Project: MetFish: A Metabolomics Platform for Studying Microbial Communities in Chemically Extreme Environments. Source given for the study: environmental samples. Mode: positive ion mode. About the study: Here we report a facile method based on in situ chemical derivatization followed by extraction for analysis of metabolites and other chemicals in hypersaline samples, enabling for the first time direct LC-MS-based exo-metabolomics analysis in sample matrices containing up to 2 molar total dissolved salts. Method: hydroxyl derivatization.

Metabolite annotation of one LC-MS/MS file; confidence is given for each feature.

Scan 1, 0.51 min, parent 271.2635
271.264(100%) C17H35O2+ (precursor)|57.071(88%) C4H9+|103.076(64%) C5H11O2+|71.086(49%) C5H11+|117.092(35%) C6H13O2+|69.071(34%) C5H9+|83.086(29%) C6H11+|85.102(26%) C6H13+|97.102(26%) C7H13+|81.071(18%) C6H9+|247.926(13%)|95.086(12%) C7H11+|55.055(12%) C4H7+|107.086(11%) C8H11+|135.117(7%) C10H15+|97.065(7%) C6H9O+|111.081(7%) C7H11O+|121.101(7%) C9H13+
Annotation: Ion C17H35O2+, likely [M+H]+ of C17H34O2; structure open. Class: Fatty Acyls. Estimated probability 0.99.
Candidates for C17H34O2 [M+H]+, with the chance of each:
- Methyl hexadecanoate, CCCCCCCCCCCCCCCC(=O)OC, p=38%
- something else, p=62%

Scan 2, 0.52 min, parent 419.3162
71.086(100%) C5H11+|149.024(76%) C8H5O3+|85.102(58%) C6H13+|57.071(47%) C4H9+|167.034(3%)|53.003(2%)|86.105(2%)|150.027(2%)|72.090(1%)
Annotation: Composition C26H43O4+; not identified further. Class: Benzene and substituted derivatives. Estimated probability 1.00.

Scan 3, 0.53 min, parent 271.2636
57.071(100%) C4H9+|271.264(91%) C17H35O2+ (precursor)|103.076(59%) C5H11O2+|71.086(57%) C5H11+|69.071(42%) C5H9+|83.086(39%) C6H11+|117.092(35%) C6H13O2+|97.102(31%) C7H13+|85.102(26%) C6H13+|95.086(22%) C7H11+|81.071(20%) C6H9+|247.927(15%)|121.102(14%) C9H13+|97.065(13%) C6H9O+|131.107(13%) C7H15O2+|89.061(12%)|109.102(11%) C8H13+|55.055(11%) C4H7+
Annotation: Ion C17H35O2+, likely [M+H]+ of C17H34O2; structure open. Class: Fatty Acyls. Estimated probability 0.99.
Candidates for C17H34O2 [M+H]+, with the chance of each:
- Methyl hexadecanoate, CCCCCCCCCCCCCCCC(=O)OC, p=38%
- something else, p=62%

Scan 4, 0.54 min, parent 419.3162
71.086(100%) C5H11+|149.024(84%) C8H5O3+|85.102(55%) C6H13+|57.071(49%) C4H9+|150.027(3%)|72.090(2%)|86.105(2%)|53.003(2%)
Annotation: Composition C26H43O4+; not identified further. Class: Benzene and substituted derivatives. Estimated probability 1.00.

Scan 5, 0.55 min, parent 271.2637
271.264(100%) C17H35O2+ (precursor)|57.071(98%) C4H9+|103.076(74%) C5H11O2+|71.086(62%) C5H11+|69.071(48%) C5H9+|117.092(39%) C6H13O2+|83.086(39%) C6H11+|85.102(33%) C6H13+|97.102(28%) C7H13+|55.055(22%) C4H7+|95.086(20%) C7H11+|81.071(16%) C6H9+|89.060(15%)|109.102(14%) C8H13+|121.102(14%) C9H13+|73.066(13%) C4H9O+|135.117(12%) C10H15+|59.050(12%) C3H7O+
Annotation: Ion C17H35O2+, likely [M+H]+ of C17H34O2; structure open. Class: Fatty Acyls. Estimated probability 0.99.
Candidates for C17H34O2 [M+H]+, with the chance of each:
- Methyl hexadecanoate, CCCCCCCCCCCCCCCC(=O)OC, p=38%
- something else, p=62%

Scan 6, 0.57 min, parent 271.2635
271.264(100%) C17H35O2+ (precursor)|57.071(86%) C4H9+|103.076(74%) C5H11O2+|71.086(59%) C5H11+|117.092(41%) C6H13O2+|83.086(41%) C6H11+|69.071(39%) C5H9+|85.102(30%) C6H13+|97.102(23%) C7H13+|95.086(20%) C7H11+|81.071(19%) C6H9+|55.055(15%) C4H7+|135.117(13%) C10H15+|109.102(13%) C8H13+|121.102(12%) C9H13+|131.107(12%) C7H15O2+|89.060(11%)|125.096(10%) C8H13O+
Annotation: Ion C17H35O2+, likely [M+H]+ of C17H34O2; structure open. Class: Fatty Acyls. Estimated probability 0.99.
Candidates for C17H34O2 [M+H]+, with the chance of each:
- Methyl hexadecanoate, CCCCCCCCCCCCCCCC(=O)OC, p=38%
- something else, p=62%

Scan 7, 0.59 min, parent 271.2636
271.264(100%) C17H35O2+ (precursor)|57.071(95%) C4H9+|103.076(66%) C5H11O2+|71.086(52%) C5H11+|69.071(41%) C5H9+|117.092(39%) C6H13O2+|83.086(38%) C6H11+|85.102(32%) C6H13+|97.102(21%) C7H13+|55.055(21%) C4H7+|95.086(19%) C7H11+|81.070(16%) C6H9+|73.066(11%) C4H9O+|247.927(11%)|121.102(11%) C9H13+|93.071(11%) C7H9+|67.055(10%) C5H7+|109.102(10%) C8H13+
Annotation: Ion C17H35O2+, likely [M+H]+ of C17H34O2; structure open. Class: Fatty Acyls. Estimated probability 0.99.
Candidates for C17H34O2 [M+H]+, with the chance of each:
- Methyl hexadecanoate, CCCCCCCCCCCCCCCC(=O)OC, p=38%
- something else, p=62%

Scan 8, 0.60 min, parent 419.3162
71.086(100%) C5H11+|149.024(82%) C8H5O3+|85.102(57%) C6H13+|57.071(51%) C4H9+|150.027(4%)|53.003(2%)|72.090(1%)|167.994(1%)
Annotation: Composition C26H43O4+; not identified further. Class: Benzene and substituted derivatives. Estimated probability 1.00.

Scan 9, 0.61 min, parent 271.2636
271.264(100%) C17H35O2+ (precursor)|57.071(93%) C4H9+|103.076(69%) C5H11O2+|71.086(54%) C5H11+|69.071(45%) C5H9+|83.086(43%) C6H11+|117.092(37%) C6H13O2+|85.102(29%) C6H13+|97.102(27%) C7H13+|95.086(21%) C7H11+|55.055(19%) C4H7+|81.071(14%) C6H9+|131.107(12%) C7H15O2+|89.060(11%)|73.066(11%) C4H9O+|135.117(10%) C10H15+|93.071(9%) C7H9+|149.133(9%) C11H17+
Annotation: Ion C17H35O2+, likely [M+H]+ of C17H34O2; structure open. Class: Fatty Acyls. Estimated probability 0.99.
Candidates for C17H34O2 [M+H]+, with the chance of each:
- Methyl hexadecanoate, CCCCCCCCCCCCCCCC(=O)OC, p=38%
- something else, p=62%

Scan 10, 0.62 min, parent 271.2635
271.264(100%) C17H35O2+ (precursor)|57.071(77%) C4H9+|103.076(60%) C5H11O2+|71.086(55%) C5H11+|69.071(46%) C5H9+|117.091(41%) C6H13O2+|83.086(35%) C6H11+|85.102(29%) C6H13+|97.102(29%) C7H13+|95.086(25%) C7H11+|81.071(21%) C6H9+|247.926(15%)|55.055(15%) C4H7+|111.117(14%) C8H15+|135.117(12%) C10H15+|97.066(12%) C6H9O+|89.060(11%)|125.096(7%) C8H13O+
Annotation: Ion C17H35O2+, likely [M+H]+ of C17H34O2; structure open. Class: Fatty Acyls. Estimated probability 0.98.
Candidates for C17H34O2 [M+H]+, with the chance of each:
- Methyl hexadecanoate, CCCCCCCCCCCCCCCC(=O)OC, p=38%
- something else, p=62%

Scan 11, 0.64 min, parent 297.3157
69.071(100%) C5H9+|57.071(51%) C4H9+|97.102(50%) C7H13+|83.086(47%) C6H11+|71.086(32%) C5H11+|85.102(31%) C6H13+|111.117(29%) C8H15+|55.055(11%) C4H7+|125.133(9%) C9H17+|95.086(6%) C7H11+|81.071(6%) C6H9+|121.102(3%)|109.102(2%)|70.074(2%)|149.132(2%)|135.117(2%)|123.117(2%)|50.075(2%)
Annotation: Composition C20H41O+; not identified further. Estimated probability 1.00.
Candidates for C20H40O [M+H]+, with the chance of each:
- phytol, CC(=CCO)CCCC(C)CCCC(C)CCCC(C)C, p=30%
- something else, p=70%

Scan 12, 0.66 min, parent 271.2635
57.071(100%) C4H9+|271.264(88%) C17H35O2+ (precursor)|103.076(70%) C5H11O2+|71.086(55%) C5H11+|69.071(44%) C5H9+|83.086(39%) C6H11+|117.092(36%) C6H13O2+|85.102(29%) C6H13+|97.102(29%) C7H13+|81.071(20%) C6H9+|95.086(20%) C7H11+|55.055(19%) C4H7+|247.927(19%)|89.061(16%)|67.055(14%) C5H7+|109.102(14%) C8H13+|131.107(13%) C7H15O2+|97.065(12%) C6H9O+
Annotation: Ion C17H35O2+, likely [M+H]+ of C17H34O2; structure open. Class: Fatty Acyls. Estimated probability 0.99.
Candidates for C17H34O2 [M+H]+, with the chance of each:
- Methyl hexadecanoate, CCCCCCCCCCCCCCCC(=O)OC, p=38%
- something else, p=62%

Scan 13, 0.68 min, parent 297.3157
69.071(100%) C5H9+|83.086(54%) C6H11+|57.071(51%) C4H9+|97.102(49%) C7H13+|71.086(38%) C5H11+|85.102(32%) C6H13+|111.117(27%) C8H15+|55.055(14%) C4H7+|81.071(9%) C6H9+|125.133(9%) C9H17+|95.086(7%) C7H11+|109.102(6%) C8H13+|70.074(4%)|135.117(4%)|121.102(3%)|107.086(2%)|67.055(2%)|149.133(2%)
Annotation: Composition C20H41O+; not identified further. Estimated probability 1.00.
Candidates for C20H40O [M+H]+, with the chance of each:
- phytol, CC(=CCO)CCCC(C)CCCC(C)CCCC(C)C, p=30%
- something else, p=70%

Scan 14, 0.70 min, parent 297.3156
69.071(100%) C5H9+|83.086(48%) C6H11+|97.102(43%) C7H13+|57.071(42%) C4H9+|71.086(33%) C5H11+|111.117(32%) C8H15+|85.102(26%) C6H13+|55.055(9%) C4H7+|125.132(7%) C9H17+|81.071(4%) C6H9+|95.086(4%)|58.074(2%)|75.904(2%)|80.088(2%)|70.074(2%)|109.102(2%)
Annotation: Composition C20H41O+; not identified further. Estimated probability 1.00.
Candidates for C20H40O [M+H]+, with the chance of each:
- phytol, CC(=CCO)CCCC(C)CCCC(C)CCCC(C)C, p=30%
- something else, p=70%

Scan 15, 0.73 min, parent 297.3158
69.071(100%) C5H9+|57.071(52%) C4H9+|97.102(45%) C7H13+|83.086(42%) C6H11+|71.086(39%) C5H11+|111.117(35%) C8H15+|85.102(27%) C6H13+|55.055(11%) C4H7+|125.133(7%) C9H17+|81.071(6%) C6H9+|95.086(4%) C7H11+|109.102(4%)|84.090(2%)|70.074(2%)|86.105(1%)|93.058(1%)|53.003(1%)|148.076(1%)
Annotation: Composition C20H41O+; not identified further. Estimated probability 1.00.
Candidates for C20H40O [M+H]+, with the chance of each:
- phytol, CC(=CCO)CCCC(C)CCCC(C)CCCC(C)C, p=30%
- something else, p=70%

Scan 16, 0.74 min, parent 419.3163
71.086(100%) C5H11+|149.024(77%) C8H5O3+|85.102(60%) C6H13+|57.071(60%) C4H9+|150.027(2%)|95.086(2%)|72.090(2%)|86.105(1%)|81.070(1%)|159.070(1%)|89.924(1%)|239.062(1%)
Annotation: Composition C26H43O4+; not identified further. Class: Benzene and substituted derivatives. Estimated probability 1.00.

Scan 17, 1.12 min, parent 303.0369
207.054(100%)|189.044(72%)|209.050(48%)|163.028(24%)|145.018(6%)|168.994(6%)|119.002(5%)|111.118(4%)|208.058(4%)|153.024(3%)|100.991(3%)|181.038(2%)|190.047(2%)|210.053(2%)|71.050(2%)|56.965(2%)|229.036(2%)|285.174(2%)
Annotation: Not annotated.

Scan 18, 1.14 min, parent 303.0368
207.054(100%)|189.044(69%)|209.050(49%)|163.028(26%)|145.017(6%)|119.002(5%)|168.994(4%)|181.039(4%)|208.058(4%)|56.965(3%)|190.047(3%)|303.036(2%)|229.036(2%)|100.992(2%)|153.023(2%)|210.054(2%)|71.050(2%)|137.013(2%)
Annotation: No confident match or formula.

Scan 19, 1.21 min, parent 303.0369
207.055(100%)|189.044(70%)|209.050(46%) C6H11FN2O3P+ (loss of C2F2O2)|163.028(25%)|145.018(7%)|119.002(5%)|208.058(5%)|168.994(3%)|181.039(3%)|229.037(3%)|100.992(3%)|190.047(3%)|274.907(3%)|111.117(2%)|303.036(2%) C8H11F3N2O5P+ (precursor)|56.965(2%)|208.884(2%)|211.025(2%)
Annotation: C8H11F3N2O5P+ fits the precursor and fragments; [M+H]+ of C8H10F3N2O5P. Structure not assigned.

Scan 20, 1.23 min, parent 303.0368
207.055(100%)|189.044(70%)|209.050(50%) C6H11FN2O3P+ (loss of C2F2O2)|163.028(25%)|145.018(6%)|119.002(5%)|208.058(5%)|100.991(3%)|181.039(3%)|190.047(3%)|229.037(2%)|56.965(2%)|210.053(2%)|303.037(2%) C8H11F3N2O5P+ (precursor)|168.994(2%)|137.013(2%)|211.025(2%)|187.028(2%)
Annotation: Ion C8H11F3N2O5P+; neutral C8H10F3N2O5P, RDBE 4; structure open.

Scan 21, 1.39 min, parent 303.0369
207.055(100%)|189.044(72%)|209.050(48%) C6H11FN2O3P+ (loss of C2F2O2)|163.028(26%)|145.018(7%)|119.002(6%)|208.058(4%)|168.995(3%)|229.036(3%)|181.039(3%)|274.907(3%)|100.992(3%)|118.066(2%)|256.895(2%)|190.047(2%)|56.965(2%)|211.027(2%)|187.028(2%)
Annotation: Level 4: C8H10F3N2O5P | [M+H]+.

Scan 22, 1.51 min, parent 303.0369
207.055(100%)|189.044(70%)|209.050(49%) C6H11FN2O3P+ (loss of C2F2O2)|163.028(27%)|145.018(8%)|119.002(6%)|274.906(4%)|208.058(4%)|100.992(4%)|229.036(4%)|190.047(3%)|181.038(3%)|56.965(3%)|71.050(3%)|84.961(3%)|256.896(2%)|211.026(2%)|168.995(2%)
Annotation: Formula only (level 4): C8H10F3N2O5P, [M+H]+.

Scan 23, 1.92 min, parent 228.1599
228.160(100%) C12H22NO3+ (precursor)|71.050(27%) C4H7O+|100.076(21%) C5H10NO+|141.091(14%) C8H13O2+ (loss of C4H9NO)|88.076(14%) C4H10NO+|90.948(11%)|157.966(10%)|55.935(8%)|210.149(8%) C12H20NO2+ (loss of H2O)|158.118(8%) C8H16NO2+ (loss of C4H6O)|72.938(7%)|133.018(7%)|211.134(6%) C12H19O3+ (loss of NH3)|83.050(6%) C5H7O+|193.123(6%) C12H17O2+ (loss of H2O + NH3)|84.960(6%)|175.977(5%)|163.112(5%) C11H15O+ (loss of CH7NO2)
Annotation: Composition C12H22NO3+; not identified further. Estimated probability 1.00.

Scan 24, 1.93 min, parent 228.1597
228.160(100%) C12H22NO3+ (precursor)|71.050(29%) C4H7O+|100.076(20%) C5H10NO+|141.091(13%) C8H13O2+ (loss of C4H9NO)|88.076(12%) C4H10NO+|90.948(12%)|157.967(12%)|133.018(8%)|210.149(8%) C12H20NO2+ (loss of H2O)|158.118(8%) C8H16NO2+ (loss of C4H6O)|55.935(8%)|84.960(8%)|83.050(8%) C5H7O+|72.938(7%)|193.123(6%) C12H17O2+ (loss of H2O + NH3)|175.977(6%)|211.133(5%) C12H19O3+ (loss of NH3)|170.991(5%)
Annotation: Composition C12H22NO3+; not identified further. Estimated probability 1.00.

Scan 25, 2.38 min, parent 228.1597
228.160(100%) C12H22NO3+ (precursor)|71.050(16%) C4H7O+|100.076(10%) C5H10NO+|88.076(10%) C4H10NO+|141.091(8%) C8H13O2+ (loss of C4H9NO)|157.966(8%)|90.948(7%)|72.938(6%)|210.149(5%) C12H20NO2+ (loss of H2O)|133.017(5%)|55.935(5%)|205.987(4%)|83.050(4%) C5H7O+|211.134(4%) C12H19O3+ (loss of NH3)|163.112(4%) C11H15O+ (loss of CH7NO2)|168.994(4%)|170.991(4%)|158.118(4%) C8H16NO2+ (loss of C4H6O)
Annotation: Composition C12H22NO3+; not identified further. Estimated probability 1.00.

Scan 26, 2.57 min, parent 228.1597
228.160(100%) C12H22NO3+ (precursor)|71.050(14%) C4H7O+|100.076(12%) C5H10NO+|88.076(10%) C4H10NO+|141.091(8%) C8H13O2+ (loss of C4H9NO)|157.966(7%)|90.948(7%)|210.149(6%) C12H20NO2+ (loss of H2O)|158.118(5%) C8H16NO2+ (loss of C4H6O)|72.938(5%)|55.935(4%)|83.050(4%) C5H7O+|211.133(4%) C12H19O3+ (loss of NH3)|193.123(4%) C12H17O2+ (loss of H2O + NH3)|163.112(4%) C11H15O+ (loss of CH7NO2)|57.071(3%) C4H9+|161.962(3%)|125.961(3%)
Annotation: Composition C12H22NO3+; not identified further. Estimated probability 1.00.

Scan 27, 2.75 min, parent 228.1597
228.160(100%) C12H22NO3+ (precursor)|71.050(16%) C4H7O+|100.076(12%) C5H10NO+|88.076(10%) C4H10NO+|141.091(8%) C8H13O2+ (loss of C4H9NO)|157.966(7%)|90.948(7%)|210.149(6%) C12H20NO2+ (loss of H2O)|72.938(4%)|158.118(4%) C8H16NO2+ (loss of C4H6O)|55.935(4%)|168.994(4%)|175.977(4%)|133.017(4%)|163.112(4%) C11H15O+ (loss of CH7NO2)|211.134(3%) C12H19O3+ (loss of NH3)|83.050(3%) C5H7O+|57.071(3%) C4H9+
Annotation: Composition C12H22NO3+; not identified further. Estimated probability 1.00.

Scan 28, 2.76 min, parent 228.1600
228.160(100%) C12H22NO3+ (precursor)|71.050(13%) C4H7O+|100.076(11%) C5H10NO+|88.076(10%) C4H10NO+|141.091(8%) C8H13O2+ (loss of C4H9NO)|157.966(6%)|90.948(6%)|210.149(6%) C12H20NO2+ (loss of H2O)|149.060(4%)|72.938(4%)|168.994(4%)|211.134(4%) C12H19O3+ (loss of NH3)|163.112(4%) C11H15O+ (loss of CH7NO2)|161.961(4%)|193.123(4%) C12H17O2+ (loss of H2O + NH3)|133.018(4%)|170.991(4%)|57.071(4%) C4H9+
Annotation: Composition C12H22NO3+; not identified further. Estimated probability 1.00.

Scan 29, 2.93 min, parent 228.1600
228.160(100%) C12H22NO3+ (precursor)|71.050(15%) C4H7O+|100.076(12%) C5H10NO+|88.076(9%) C4H10NO+|141.091(8%) C8H13O2+ (loss of C4H9NO)|90.948(7%)|157.966(7%)|210.149(6%) C12H20NO2+ (loss of H2O)|72.938(5%)|55.935(4%)|211.133(4%) C12H19O3+ (loss of NH3)|175.977(4%)|133.018(4%)|193.123(4%) C12H17O2+ (loss of H2O + NH3)|158.118(4%) C8H16NO2+ (loss of C4H6O)|163.112(3%) C11H15O+ (loss of CH7NO2)|168.994(3%)|83.050(3%) C5H7O+
Annotation: Composition C12H22NO3+; not identified further. Estimated probability 1.00.
